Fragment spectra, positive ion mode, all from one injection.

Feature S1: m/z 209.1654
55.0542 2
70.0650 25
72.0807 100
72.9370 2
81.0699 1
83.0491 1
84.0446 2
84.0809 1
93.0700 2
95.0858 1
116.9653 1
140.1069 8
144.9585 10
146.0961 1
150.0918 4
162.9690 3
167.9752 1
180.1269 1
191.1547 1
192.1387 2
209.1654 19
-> Composition C12H21N2O+; not identified further. Confidence 0.99. Retention 3.2 min.
Fragment ions: 209.1654 C12H21N2O+ (precursor); 140.1069 C8H14NO+ loss of C4H7N; 72.0807 C4H10N+ loss of C8H11NO; 70.0650 C4H8N+ loss of C8H13NO

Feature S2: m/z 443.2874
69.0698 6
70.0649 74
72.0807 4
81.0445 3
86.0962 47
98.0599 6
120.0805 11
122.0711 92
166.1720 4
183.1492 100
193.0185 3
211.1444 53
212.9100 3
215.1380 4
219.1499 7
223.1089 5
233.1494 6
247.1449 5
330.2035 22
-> C21H39N4O6+; most likely C21H38N4O6 as [M+H]+. No structure assigned. Confidence 0.95. Retention 3.2 min.
Possible structures for C21H38N4O6 [M+H]+ (probability): 0.06 CCC(C)C(N)C(=O)N1CCCC1C(=O)NC(C(=O)NC(C(=O)O)C(C)O)C(C)CC (in silico); 0.04 CCC(C)C(N)C(=O)N1CCCC1C(=O)NC(CC(C)C)C(=O)NC(C(=O)O)C(C)O (in silico); 0.90 something else
Fragment ions: 233.1494 C10H21N2O4+; 219.1499 C13H19N2O+; 211.1444 C11H19N2O2+; 183.1492 C10H19N2O+; 122.0711 C6H8N3+; 120.0805 C8H10N+; 98.0599 C5H8NO+; 86.0962 C5H12N+; 70.0649 C4H8N+; 69.0698 C5H9+

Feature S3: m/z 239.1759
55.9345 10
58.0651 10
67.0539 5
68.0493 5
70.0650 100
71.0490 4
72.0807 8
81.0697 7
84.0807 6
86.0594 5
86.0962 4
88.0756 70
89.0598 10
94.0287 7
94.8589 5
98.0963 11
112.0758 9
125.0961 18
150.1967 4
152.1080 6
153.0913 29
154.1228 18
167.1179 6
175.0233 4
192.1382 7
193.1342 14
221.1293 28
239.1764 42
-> Composition C13H23N2O2+; not identified further. This ion alone may not settle the call. Confidence 0.94. Retention 3.2 min.
Fragment ions: 239.1764 C13H23N2O2+ (precursor); 193.1342 C11H17N2O+ loss of C2H6O; 192.1382 C12H18NO+ loss of CH5NO; 167.1179 C9H15N2O+ loss of C4H8O; 154.1228 C9H16NO+ loss of C4H7NO; 153.0913 C9H13O2+ loss of C4H10N2; 152.1080 C9H14NO+ loss of C4H9NO; 125.0961 C8H13O+ loss of C5H10N2O; 112.0758 C6H10NO+ loss of C7H13NO; 98.0963 C6H12N+ loss of C7H11NO2; 94.0287 C5H4NO+ loss of C8H19NO; 88.0756 C4H10NO+ loss of C9H13NO; 86.0594 C4H8NO+ loss of C9H15NO; 84.0807 C5H10N+ loss of C8H13NO2; 81.0697 C6H9+ loss of C7H14N2O2; 72.0807 C4H10N+ loss of C9H13NO2; 71.0490 C4H7O+ loss of C9H16N2O; 70.0650 C4H8N+ loss of C9H15NO2; 68.0493 C4H6N+ loss of C9H17NO2; 67.0539 C5H7+ loss of C8H16N2O2; 58.0651 C3H8N+ loss of C10H15NO2

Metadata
Source: Burkholderia
Acquired on: Orbitrap ID-X
Sample metadata: medium: M20; extract: butanol; method: Orbitrap ID-X LC-MS/MS
Data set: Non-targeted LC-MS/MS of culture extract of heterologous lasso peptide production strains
